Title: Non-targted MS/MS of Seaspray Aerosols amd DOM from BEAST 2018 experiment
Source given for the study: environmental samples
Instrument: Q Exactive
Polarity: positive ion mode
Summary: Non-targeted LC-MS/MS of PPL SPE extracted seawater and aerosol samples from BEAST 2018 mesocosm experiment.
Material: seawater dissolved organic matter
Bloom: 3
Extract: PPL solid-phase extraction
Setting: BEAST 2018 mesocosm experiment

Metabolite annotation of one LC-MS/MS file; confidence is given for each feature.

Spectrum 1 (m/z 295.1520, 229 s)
163.111 Th / 100 "C11H15O+ (loss of C5H8O4)"
221.079 Th / 36 "C12H13O4+ (loss of C4H10O)"
295.155 Th / 36 "C16H23O5+ (precursor)"
115.038 Th / 33 "C5H7O3+ (loss of C11H16O2)"
125.059 Th / 31 "C7H9O2+ (loss of C9H14O3)"
181.121 Th / 30 "C11H17O2+ (loss of C5H6O3)"
179.069 Th / 19 "C10H11O3+ (loss of C6H12O2)"
193.084 Th / 14 "C11H13O3+ (loss of C5H10O2)"
151.074 Th / 12 "C9H11O2+ (loss of C7H12O3)"
175.074 Th / 12 "C11H11O2+ (loss of C5H12O3)"
83.049 Th / 10 "C5H7O+"
145.100 Th / 9 "C11H13+ (loss of C5H10O5)"
137.059 Th / 9 "C8H9O2+ (loss of C8H14O3)"
231.099 Th / 9 "C14H15O3+ (loss of C2H8O2)"
97.028 Th / 8 "C5H5O2+ (loss of C11H18O3)"
121.100 Th / 8 "C9H13+ (loss of C7H10O5)"
277.146 Th / 8
147.079 Th / 8 "C10H11O+ (loss of C6H12O4)"
95.048 Th / 8 "C6H7O+"
277.110 Th / 7
189.089 Th / 6 "C12H13O2+ (loss of C4H10O3)"
259.130 Th / 6
203.104 Th / 6
249.106 Th / 6
107.085 Th / 6 "C8H11+ (loss of C8H12O5)"
105.069 Th / 6 "C8H9+ (loss of C8H14O5)"
203.068 Th / 6
161.095 Th / 6 "C11H13O+ (loss of C5H10O4)"
87.043 Th / 6 "C4H7O2+"
123.080 Th / 5 "C8H11O+ (loss of C8H12O4)"
119.085 Th / 5 "C9H11+ (loss of C7H12O5)"
192.064 Th / 5
133.064 Th / 5 "C9H9O+ (loss of C7H14O4)"
97.064 Th / 5 "C6H9O+ (loss of C10H14O4)"
175.110 Th / 5 "C12H15O+ (loss of C4H8O4)"
135.116 Th / 5 "C10H15+ (loss of C6H8O5)"
Call: C16H23O5+; most likely C16H22O5 as [M+H]+. No structure assigned. Estimated probability 0.94.

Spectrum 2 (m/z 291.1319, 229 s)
291.131 Th / 100 "C15H19N2O4+ (precursor)"
245.128 Th / 38 "C14H17N2O2+ (loss of CH2O2)"
273.122 Th / 20 "C15H17N2O3+ (loss of H2O)"
124.075 Th / 18 "C7H10NO+ (loss of C8H9NO3)"
228.101 Th / 15 "C14H14NO2+ (loss of CH5NO2)"
274.106 Th / 13 "C15H16NO4+ (loss of NH3)"
246.111 Th / 12 "C14H16NO3+ (loss of CH3NO)"
200.106 Th / 6 "C13H14NO+ (loss of C2H5NO3)"
138.090 Th / 4 "C8H12NO+ (loss of C7H7NO3)"
154.049 Th / 4 "C7H8NO3+ (loss of C8H11NO)"
217.098 Th / 4
243.111 Th / 4 "C14H15N2O2+ (loss of CH4O2)"
140.069 Th / 3 "C7H10NO2+ (loss of C8H9NO2)"
259.107 Th / 3 "C14H15N2O3+ (loss of CH4O)"
147.090 Th / 3 "C9H11N2+ (loss of C6H8O4)"
255.109 Th / 3
242.103 Th / 3
247.141 Th / 3
248.126 Th / 3 "C14H18NO3+ (loss of HNCO)"
157.100 Th / 3 "C12H13+ (loss of C3H6N2O4)"
95.049 Th / 3 "C6H7O+ (loss of C9H12N2O3)"
105.069 Th / 3 "C8H9+ (loss of C7H10N2O4)"
202.122 Th / 3 "C13H16NO+ (loss of C2H3NO3)"
159.116 Th / 2 "C12H15+ (loss of C3H4N2O4)"
263.137 Th / 2 "C14H19N2O3+ (loss of CO)"
218.118 Th / 2
185.095 Th / 2 "C13H13O+ (loss of C2H6N2O3)"
199.110 Th / 2 "C14H15O+ (loss of CH4N2O3)"
122.059 Th / 2 "C7H8NO+ (loss of C8H11NO3)"
133.100 Th / 2 "C10H13+ (loss of C5H6N2O4)"
273.082 Th / 2
152.069 Th / 2 "C8H10NO2+ (loss of C7H9NO2)"
136.075 Th / 2 "C8H10NO+ (loss of C7H9NO3)"
93.070 Th / 2 "C7H9+ (loss of C8H10N2O4)"
145.100 Th / 2 "C11H13+ (loss of C4H6N2O4)"
256.093 Th / 2
Call: Ion formula C15H19N2O4+; adduct and structure open. Estimated probability 1.00.

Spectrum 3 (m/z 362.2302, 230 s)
362.232 Th / 100 "C21H32NO4+ (precursor)"
124.075 Th / 33 "C7H10NO+"
178.085 Th / 18 "C10H12NO2+ (loss of C11H20O2)"
91.054 Th / 4 "C7H7+"
147.079 Th / 4 "C10H11O+"
344.220 Th / 4 "C21H30NO3+ (loss of H2O)"
143.084 Th / 3 "C11H11+"
119.085 Th / 3 "C9H11+"
161.095 Th / 3 "C11H13O+"
105.069 Th / 3 "C8H9+"
107.048 Th / 3 "C7H7O+"
247.155 Th / 3
129.069 Th / 2 "C10H9+"
95.048 Th / 2 "C6H7O+"
79.054 Th / 2 "C6H7+"
93.069 Th / 2 "C7H9+"
133.100 Th / 2 "C10H13+"
232.131 Th / 2 "C14H18NO2+ (loss of C7H14O2)"
117.069 Th / 2 "C9H9+"
344.150 Th / 2
327.111 Th / 2
327.136 Th / 2
281.100 Th / 2
189.089 Th / 2 "C12H13O2+ (loss of C9H19NO2)"
207.114 Th / 2
121.064 Th / 1 "C8H9O+"
151.075 Th / 1 "C9H11O2+"
108.080 Th / 1 "C7H10N+"
135.079 Th / 1 "C9H11O+"
299.110 Th / 1
345.148 Th / 1
309.131 Th / 1
133.064 Th / 1
109.064 Th / 1
143.070 Th / 1
107.085 Th / 1
Call: Ion formula C21H32NO4+; adduct and structure open. Estimated probability 0.99.

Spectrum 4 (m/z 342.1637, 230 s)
87.044 Th / 100 "C4H7O2+"
117.054 Th / 59 "C5H9O3+"
342.163 Th / 28 "C15H24N3O6+ (precursor)"
89.059 Th / 24 "C4H9O2+"
324.151 Th / 23
282.143 Th / 19 "C13H20N3O4+ (loss of C2H4O2)"
133.085 Th / 17 "C6H13O3+"
84.080 Th / 11 "C5H10N+"
158.071 Th / 11 "C11H10O+•"
300.153 Th / 9 "C13H22N3O5+ (loss of C2H2O)"
307.116 Th / 9
159.079 Th / 9 "C11H11O+ (loss of C4H13N3O5)"
325.184 Th / 8
264.132 Th / 8 "C13H18N3O3+ (loss of C2H6O3)"
282.994 Th / 8
283.127 Th / 7 "C13H19N2O5+ (loss of C2H5NO)"
83.049 Th / 7 "C5H7O+"
325.127 Th / 7
265.118 Th / 6
182.128 Th / 6 "C9H16N3O+ (loss of C6H8O5)"
204.077 Th / 6
208.143 Th / 6 "C11H18N3O+ (loss of C4H6O5)"
324.106 Th / 6
289.106 Th / 5
306.138 Th / 5
261.111 Th / 5
251.103 Th / 5
154.085 Th / 5 "C8H12NO2+ (loss of C7H12N2O4)"
278.104 Th / 5
177.113 Th / 5
183.076 Th / 5 "C8H11N2O3+ (loss of C7H13NO3)"
279.123 Th / 5
232.109 Th / 5
198.974 Th / 5
113.059 Th / 4 "C6H9O2+"
172.096 Th / 4 "C8H14NO3+ (loss of C7H10N2O3)"
Call: Best formula C15H23N3O6 as [M+H]+; not identified further.

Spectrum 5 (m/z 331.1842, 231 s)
182.116 Th / 100 "C10H16NO2+ (loss of C5H11NO4)"
100.039 Th / 67 "C4H6NO2+"
281.148 Th / 58 "C14H21N2O4+ (loss of CH6O2)"
299.159 Th / 37 "C14H23N2O5+ (loss of CH4O)"
313.174 Th / 33 "C15H25N2O5+ (loss of H2O)"
83.085 Th / 22 "C6H11+"
115.038 Th / 19 "C5H7O3+"
199.143 Th / 18 "C10H19N2O2+ (loss of C5H8O4)"
200.127 Th / 16 "C10H18NO3+ (loss of C5H9NO3)"
100.111 Th / 13 "C6H14N+"
231.169 Th / 8 "C11H23N2O3+ (loss of C4H4O3)"
214.143 Th / 6 "C11H20NO3+ (loss of C4H7NO3)"
85.064 Th / 4
182.083 Th / 3
87.044 Th / 3
120.080 Th / 3
112.038 Th / 3
95.048 Th / 2
101.059 Th / 2
217.153 Th / 2
Call: C15H27N2O6+; most likely C15H26N2O6 as [M+H]+. No structure assigned. Estimated probability 0.99.

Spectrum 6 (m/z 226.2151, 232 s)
226.215 Th / 100 "C14H28NO+ (precursor)"
90.091 Th / 69 "C4H12NO+ (loss of C10H16)"
158.153 Th / 53 "C9H20NO+ (loss of C5H8)"
156.137 Th / 18 "C9H18NO+ (loss of C5H10)"
102.091 Th / 10 "C5H12NO+ (loss of C9H16)"
84.080 Th / 4 "C5H10N+ (loss of C9H18O)"
208.095 Th / 3
88.075 Th / 2
148.074 Th / 2
166.085 Th / 2
Call: Ion formula C14H28NO+; adduct and structure open. Estimated probability 0.99.

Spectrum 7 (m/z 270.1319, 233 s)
252.121 Th / 100 "C13H18NO4+ (loss of H2O)"
238.106 Th / 40 "C12H16NO4+ (loss of CH4O)"
124.075 Th / 29 "C7H10NO+ (loss of C6H10O4)"
178.085 Th / 27 "C10H12NO2+ (loss of C3H8O3)"
270.130 Th / 19 "C13H20NO5+ (precursor)"
111.043 Th / 13 "C6H7O2+ (loss of C7H13NO3)"
97.028 Th / 8 "C5H5O2+ (loss of C8H15NO3)"
133.096 Th / 8
202.161 Th / 5
134.100 Th / 4
192.100 Th / 3
201.158 Th / 2
210.111 Th / 2
100.075 Th / 2
136.074 Th / 2
234.111 Th / 2
196.095 Th / 2
224.126 Th / 2
Call: C13H20NO5+; most likely C13H19NO5 as [M+H]+. No structure assigned. Estimated probability 0.86.

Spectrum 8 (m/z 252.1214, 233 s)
252.122 Th / 100 "C13H18NO4+ (precursor)"
124.075 Th / 23 "C7H10NO+ (loss of C6H8O3)"
234.111 Th / 20 "C13H16NO3+ (loss of H2O)"
185.080 Th / 10 "C9H13O4+ (loss of C4H5N)"
111.043 Th / 8 "C6H7O2+ (loss of C7H11NO2)"
234.074 Th / 8
192.100 Th / 7 "C11H14NO2+ (loss of C2H4O2)"
206.116 Th / 4 "C12H16NO2+ (loss of CH2O2)"
125.059 Th / 3 "C7H9O2+ (loss of C6H9NO2)"
127.075 Th / 3 "C7H11O2+ (loss of C6H7NO2)"
188.105 Th / 3
136.075 Th / 3 "C8H10NO+ (loss of C5H8O3)"
108.080 Th / 3 "C7H10N+ (loss of C6H8O4)"
220.094 Th / 3
83.049 Th / 3 "C5H7O+ (loss of C8H11NO3)"
192.063 Th / 3
206.079 Th / 3
178.084 Th / 3 "C10H12NO2+ (loss of C3H6O2)"
85.064 Th / 2 "C5H9O+ (loss of C8H9NO3)"
113.059 Th / 2 "C6H9O2+ (loss of C7H9NO2)"
118.057 Th / 2
117.054 Th / 2 "C5H9O3+ (loss of C8H9NO)"
190.084 Th / 2 "C11H12NO2+ (loss of C2H6O2)"
234.145 Th / 2
216.100 Th / 2 "C13H14NO2+ (loss of 2 H2O)"
153.054 Th / 2 "C8H9O3+ (loss of C5H9NO)"
220.060 Th / 2
95.049 Th / 2 "C6H7O+ (loss of C7H11NO3)"
182.116 Th / 2 "C10H16NO2+ (loss of C3H2O2)"
107.085 Th / 2 "C8H11+ (loss of C5H7NO4)"
121.064 Th / 1 "C8H9O+ (loss of C5H9NO3)"
164.105 Th / 1 "C10H14NO+ (loss of C3H4O3)"
217.106 Th / 1
105.069 Th / 1 "C8H9+ (loss of C5H9NO4)"
162.090 Th / 1 "C10H12NO+ (loss of C3H6O3)"
89.059 Th / 1 "C4H9O2+ (loss of C9H9NO2)"
Call: Ion formula C13H18NO4+; adduct and structure open. Estimated probability 1.00.

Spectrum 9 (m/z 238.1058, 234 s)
238.106 Th / 100 "C12H16NO4+ (precursor)"
178.085 Th / 36 "C10H12NO2+ (loss of C2H4O2)"
124.075 Th / 26 "C7H10NO+ (loss of C5H6O3)"
97.028 Th / 4 "C5H5O2+ (loss of C7H11NO2)"
220.095 Th / 2 "C12H14NO3+ (loss of H2O)"
103.075 Th / 1
104.078 Th / 1
192.099 Th / 1
136.075 Th / 1
108.080 Th / 1
220.131 Th / 1
115.038 Th / 1
148.074 Th / 1
Call: Ion formula C12H16NO4+; adduct and structure open. Estimated probability 1.00. May be an in-source fragment of 7.

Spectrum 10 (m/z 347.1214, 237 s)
347.121 Th / 100 "C17H19N2O6+ (precursor)"
287.101 Th / 30 "C15H15N2O4+ (loss of C2H4O2)"
301.116 Th / 24 "C16H17N2O4+ (loss of CH2O2)"
241.096 Th / 23 "C14H13N2O2+ (loss of C3H6O4)"
226.085 Th / 19 "C14H12NO2+ (loss of C3H7NO4)"
166.049 Th / 13 "C8H8NO3+ (loss of C9H11NO3)"
182.080 Th / 12 "C9H12NO3+ (loss of C8H7NO3)"
138.054 Th / 12 "C7H8NO2+"
269.091 Th / 12 "C15H13N2O3+ (loss of C2H6O3)"
268.095 Th / 12 "C16H14NO3+ (loss of CH5NO3)"
319.127 Th / 9 "C16H19N2O5+ (loss of CO)"
329.110 Th / 9 "C17H17N2O5+ (loss of H2O)"
311.100 Th / 9 "C17H15N2O4+ (loss of 2 H2O)"
286.105 Th / 8 "C16H16NO4+ (loss of CH3NO2)"
164.070 Th / 8 "C9H10NO2+ (loss of C8H9NO4)"
283.105 Th / 8 "C16H15N2O3+ (loss of CH2O2 + H2O)"
240.101 Th / 6 "C15H14NO2+ (loss of C2H5NO4)"
256.095 Th / 5 "C15H14NO3+ (loss of C2H5NO3)"
198.090 Th / 5 "C13H12NO+ (loss of C4H7NO5)"
267.111 Th / 5 "C16H15N2O2+ (loss of CH4O4)"
255.110 Th / 4
259.107 Th / 4
102.054 Th / 4 "C4H8NO2+"
92.049 Th / 4 "C6H6N+"
284.089 Th / 4 "C16H14NO4+ (loss of CH5NO2)"
315.133 Th / 3
227.080 Th / 3 "C13H11N2O2+ (loss of C4H8O4)"
258.111 Th / 3 "C15H16NO3+ (loss of C2H3NO3)"
120.044 Th / 3 "C7H6NO+"
329.144 Th / 3
95.049 Th / 3 "C6H7O+"
212.106 Th / 2 "C14H14NO+ (loss of C3H5NO5)"
137.059 Th / 2 "C8H9O2+"
105.069 Th / 2 "C8H9+"
293.090 Th / 2 "C17H13N2O3+ (loss of 3 H2O)"
214.085 Th / 2 "C13H12NO2+ (loss of C4H7NO4)"
Call: C17H19N2O6+; most likely C17H18N2O6 as [M+H]+. No structure assigned. Estimated probability 0.81.

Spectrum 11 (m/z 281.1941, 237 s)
89.059 Th / 100 "C4H9O2+ (loss of C9H20O4)"
103.075 Th / 67 "C5H11O2+ (loss of C8H18O4)"
147.101 Th / 30 "C7H15O3+ (loss of C6H14O3)"
263.128 Th / 16
281.192 Th / 12 "C13H29O6+ (precursor)"
217.084 Th / 11
101.059 Th / 10 "C5H9O2+ (loss of C8H20O4)"
203.068 Th / 10
175.074 Th / 10
165.111 Th / 9 "C7H17O4+ (loss of C6H12O2)"
217.120 Th / 9
263.091 Th / 9
235.094 Th / 9
189.089 Th / 9
245.116 Th / 9
117.090 Th / 8 "C6H13O2+ (loss of C7H16O4)"
203.105 Th / 8
147.080 Th / 8 "C10H11O+ (loss of C3H18O5)"
161.095 Th / 8
175.111 Th / 7
221.078 Th / 7
107.070 Th / 7 "C4H11O3+ (loss of C9H18O3)"
145.100 Th / 7 "C11H13+ (loss of C2H16O6)"
87.044 Th / 7 "C4H7O2+ (loss of C9H22O4)"
161.116 Th / 6 "C8H17O3+ (loss of C5H12O3)"
109.064 Th / 6 "C7H9O+ (loss of C6H20O5)"
119.085 Th / 6 "C9H11+ (loss of C4H18O6)"
223.153 Th / 6 "C10H23O5+ (loss of C3H6O)"
105.069 Th / 6 "C8H9+ (loss of C5H20O6)"
264.122 Th / 6
95.049 Th / 6 "C6H7O+ (loss of C7H22O5)"
135.080 Th / 6 "C9H11O+ (loss of C4H18O5)"
107.085 Th / 6 "C8H11+ (loss of C5H18O6)"
85.064 Th / 5 "C5H9O+ (loss of C8H20O5)"
236.126 Th / 5
131.085 Th / 5 "C10H11+ (loss of C3H18O6)"
Call: C13H29O6+; most likely C13H28O6 as [M+H]+. No structure assigned. Estimated probability 0.98.

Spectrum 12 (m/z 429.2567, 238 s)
411.246 Th / 100 "C21H35N2O6+ (loss of H2O)"
393.236 Th / 51 "C21H33N2O5+ (loss of 2 H2O)"
429.258 Th / 26 "C21H37N2O7+ (precursor)"
166.085 Th / 21 "C9H12NO2+"
375.225 Th / 16 "C21H31N2O4+ (loss of 3 H2O)"
148.075 Th / 12 "C9H10NO+"
147.116 Th / 12 "C11H15+"
124.075 Th / 10 "C7H10NO+"
192.137 Th / 9 "C12H18NO+"
184.096 Th / 7 "C9H14NO3+"
202.106 Th / 7 "C9H16NO4+"
175.111 Th / 7 "C12H15O+"
120.080 Th / 6 "C8H10N+"
119.085 Th / 6 "C9H11+"
105.069 Th / 6 "C8H9+"
121.064 Th / 5 "C8H9O+"
107.085 Th / 5 "C8H11+"
107.048 Th / 5 "C7H7O+"
136.111 Th / 4 "C9H14N+"
149.059 Th / 4 "C9H9O2+"
106.064 Th / 4 "C7H8N+"
357.214 Th / 4
93.069 Th / 4
149.131 Th / 4
121.100 Th / 3
123.079 Th / 3
144.064 Th / 3
95.085 Th / 3
210.147 Th / 3
80.049 Th / 3
82.065 Th / 3
201.122 Th / 3
165.126 Th / 3
81.033 Th / 3
79.054 Th / 3
164.143 Th / 3
Call: C21H37N2O7+; most likely C21H36N2O7 as [M+H]+. No structure assigned. Estimated probability 0.98.

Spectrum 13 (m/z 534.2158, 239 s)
120.080 Th / 100 "C8H10N+"
116.070 Th / 73 "C5H10NO2+"
420.174 Th / 65 "C20H26N3O7+ (loss of C4H6N2O2)"
217.096 Th / 59 "C12H13N2O2+"
98.059 Th / 43 "C5H8NO+"
273.106 Th / 38 "C11H17N2O6+"
189.101 Th / 29 "C11H13N2O+"
230.076 Th / 28 "C8H12N3O5+"
245.090 Th / 25 "C13H13N2O3+"
88.039 Th / 25 "C3H6NO2+"
534.213 Th / 23 "C24H32N5O9+ (precursor)"
212.065 Th / 20 "C8H10N3O4+"
165.101 Th / 20 "C9H13N2O+"
234.122 Th / 20 "C12H16N3O2+"
369.138 Th / 19 "C15H21N4O7+ (loss of C9H11NO2)"
305.147 Th / 18 "C16H21N2O4+"
516.206 Th / 14 "C24H30N5O8+ (loss of H2O)"
517.189 Th / 13 "C24H29N4O9+ (loss of NH3)"
218.116 Th / 12 "C13H16NO2+"
489.195 Th / 12 "C23H29N4O8+ (loss of CH3NO)"
471.184 Th / 12 "C23H27N4O7+ (loss of CH5NO2)"
351.128 Th / 10 "C15H19N4O6+ (loss of C9H13NO3)"
262.117 Th / 10 "C13H16N3O3+"
256.080 Th / 9 "C11H14NO6+"
332.122 Th / 8 "C16H18N3O5+"
255.096 Th / 8 "C11H15N2O5+"
402.164 Th / 8 "C20H24N3O6+ (loss of C4H8N2O3)"
499.179 Th / 8 "C24H27N4O8+ (loss of H2O + NH3)"
195.038 Th / 8 "C8H7N2O4+"
506.221 Th / 7 "C23H32N5O8+ (loss of CO)"
113.059 Th / 7 "C6H9O2+"
263.137 Th / 7 "C14H19N2O3+"
488.211 Th / 7 "C23H30N5O7+ (loss of CH2O2)"
158.080 Th / 7 "C7H12NO3+"
314.111 Th / 6 "C16H16N3O4+"
130.064 Th / 6 "C9H8N+"
Call: C24H32N5O9+; most likely C24H31N5O9 as [M+H]+. No structure assigned. Estimated probability 0.99.

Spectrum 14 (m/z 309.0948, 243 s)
277.069 Th / 100 "C14H13O6+ (loss of CH4O)"
235.059 Th / 93 "C12H11O5+ (loss of C3H6O2)"
193.048 Th / 32 "C10H9O4+ (loss of C5H8O3)"
151.038 Th / 18 "C8H7O3+ (loss of C7H10O4)"
207.064 Th / 7 "C11H11O4+ (loss of C4H6O3)"
309.095 Th / 5 "C15H17O7+ (precursor)"
291.129 Th / 5
165.054 Th / 4 "C9H9O3+ (loss of C6H8O4)"
249.073 Th / 4 "C13H13O5+ (loss of C2H4O2)"
245.115 Th / 4
163.094 Th / 3
203.105 Th / 2
277.118 Th / 2
292.116 Th / 2
263.129 Th / 2
220.132 Th / 2
231.097 Th / 2
273.112 Th / 2
249.033 Th / 2
Call: Ion formula C15H17O7+; adduct and structure open. Estimated probability 0.98.

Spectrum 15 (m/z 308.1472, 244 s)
308.147 Th / 100 "C16H22NO5+ (precursor)"
162.090 Th / 33 "C10H12NO+ (loss of C6H10O4)"
290.137 Th / 18 "C16H20NO4+ (loss of H2O)"
111.043 Th / 7 "C6H7O2+ (loss of C10H15NO3)"
146.059 Th / 6 "C9H8NO+ (loss of C7H14O4)"
180.101 Th / 5 "C10H14NO2+ (loss of C6H8O3)"
290.101 Th / 5
272.127 Th / 4 "C16H18NO3+ (loss of 2 H2O)"
262.108 Th / 3
244.095 Th / 3 "C14H14NO3+ (loss of C2H8O2)"
248.128 Th / 3
83.049 Th / 3 "C5H7O+"
290.173 Th / 3
264.006 Th / 2
216.100 Th / 2 "C13H14NO2+ (loss of C3H8O3)"
262.143 Th / 2
230.080 Th / 2 "C13H12NO3+ (loss of C3H10O2)"
244.130 Th / 2
230.115 Th / 2 "C14H16NO2+ (loss of C2H6O3)"
163.098 Th / 2
290.209 Th / 2
246.111 Th / 2 "C14H16NO3+ (loss of C2H6O2)"
291.133 Th / 2
129.054 Th / 2 "C6H9O3+ (loss of C10H13NO2)"
86.096 Th / 2 "C5H12N+"
84.080 Th / 2 "C5H10N+"
272.091 Th / 2
164.106 Th / 2 "C10H14NO+ (loss of C6H8O4)"
206.117 Th / 2 "C12H16NO2+ (loss of C4H6O3)"
266.140 Th / 2
276.124 Th / 2
85.064 Th / 2 "C5H9O+"
135.080 Th / 2 "C9H11O+ (loss of C7H11NO4)"
234.110 Th / 2
264.231 Th / 2
107.085 Th / 1 "C8H11+"
Call: Ion formula C16H22NO5+; adduct and structure open. Estimated probability 1.00.

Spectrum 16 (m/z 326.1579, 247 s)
308.147 Th / 100 "C16H22NO5+ (loss of H2O)"
326.157 Th / 85 "C16H24NO6+ (precursor)"
294.131 Th / 42 "C15H20NO5+ (loss of CH4O)"
280.153 Th / 38 "C15H22NO4+ (loss of CH2O2)"
162.090 Th / 28 "C10H12NO+ (loss of C6H12O5)"
95.085 Th / 25 "C7H11+"
234.111 Th / 23 "C13H16NO3+ (loss of C3H8O3)"
175.111 Th / 22 "C12H15O+ (loss of C4H9NO5)"
203.105 Th / 20 "C13H15O2+ (loss of C3H9NO4)"
248.127 Th / 19 "C14H18NO3+ (loss of C2H6O3)"
266.137 Th / 14 "C14H20NO4+ (loss of C2H4O2)"
308.112 Th / 13
161.095 Th / 13 "C11H13O+ (loss of C5H11NO5)"
202.121 Th / 11 "C13H16NO+ (loss of C3H8O5)"
193.121 Th / 11 "C12H17O2+ (loss of C4H7NO4)"
230.116 Th / 10 "C14H16NO2+ (loss of C2H8O4)"
111.043 Th / 9 "C6H7O2+"
133.100 Th / 9 "C10H13+ (loss of C6H11NO6)"
119.085 Th / 8 "C9H11+"
280.118 Th / 8
152.069 Th / 8 "C8H10NO2+ (loss of C8H14O4)"
220.132 Th / 7 "C13H18NO2+ (loss of C3H6O4)"
291.121 Th / 7 "C16H19O5+ (loss of H2O + NH3)"
191.105 Th / 7 "C12H15O2+ (loss of C4H9NO4)"
85.064 Th / 7 "C5H9O+"
262.108 Th / 7
276.121 Th / 7 "C15H18NO4+ (loss of CH6O2)"
309.132 Th / 6 "C16H21O6+ (loss of NH3)"
147.080 Th / 6 "C10H11O+ (loss of C6H13NO5)"
155.106 Th / 6 "C9H15O2+ (loss of C7H9NO4)"
88.039 Th / 5 "C3H6NO2+"
165.090 Th / 5 "C10H13O2+ (loss of C6H11NO4)"
180.101 Th / 5 "C10H14NO2+ (loss of C6H10O4)"
89.059 Th / 5 "C4H9O2+"
157.100 Th / 5 "C12H13+ (loss of C4H11NO6)"
97.028 Th / 5 "C5H5O2+"
Call: C16H24NO6+; most likely C16H23NO6 as [M+H]+. No structure assigned. Estimated probability 0.91.

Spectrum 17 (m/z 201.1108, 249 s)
97.064 Th / 100 "C6H9O+ (loss of C4H8O3)"
155.106 Th / 95 "C9H15O2+ (loss of CH2O2)"
113.095 Th / 51 "C7H13O+ (loss of C3H4O3)"
115.075 Th / 40 "C6H11O2+ (loss of C4H6O2)"
95.085 Th / 30 "C7H11+ (loss of C3H6O4)"
143.069 Th / 15 "C7H11O3+ (loss of C3H6O)"
137.095 Th / 8 "C9H13O+ (loss of CH2O2 + H2O)"
183.101 Th / 3
109.100 Th / 3
123.080 Th / 3
141.090 Th / 3
165.090 Th / 3
Call: C10H17O4+; most likely C10H16O4 as [M+H]+. No structure assigned. Estimated probability 0.85.

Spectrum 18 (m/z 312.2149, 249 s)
117.054 Th / 100 "C5H9O3+ (loss of C12H21NO)"
312.216 Th / 73 "C17H30NO4+ (precursor)"
101.059 Th / 69 "C5H9O2+"
118.085 Th / 63 "C5H12NO2+ (loss of C12H18O2)"
127.075 Th / 44 "C7H11O2+ (loss of C10H19NO2)"
244.153 Th / 23 "C12H22NO4+ (loss of C5H8)"
85.064 Th / 20 "C5H9O+"
186.148 Th / 19 "C10H20NO2+ (loss of C7H10O2)"
112.111 Th / 17 "C7H14N+"
109.064 Th / 15 "C7H9O+"
81.070 Th / 14 "C6H9+"
294.134 Th / 10
103.075 Th / 7 "C5H11O2+"
130.085 Th / 7 "C6H12NO2+ (loss of C11H18O2)"
161.080 Th / 5 "C7H13O4+ (loss of C10H17N)"
87.043 Th / 4 "C4H7O2+"
86.060 Th / 4
242.137 Th / 4
276.124 Th / 4
116.070 Th / 3
277.106 Th / 3
266.138 Th / 3
248.128 Th / 3
280.117 Th / 3
294.099 Th / 3
103.038 Th / 3
294.171 Th / 3
98.060 Th / 3
252.121 Th / 3
295.117 Th / 3
294.206 Th / 2
234.111 Th / 2
280.081 Th / 2
262.107 Th / 2
294.242 Th / 2
131.069 Th / 2
Call: Ion formula C17H30NO4+; adduct and structure open. Estimated probability 0.97.
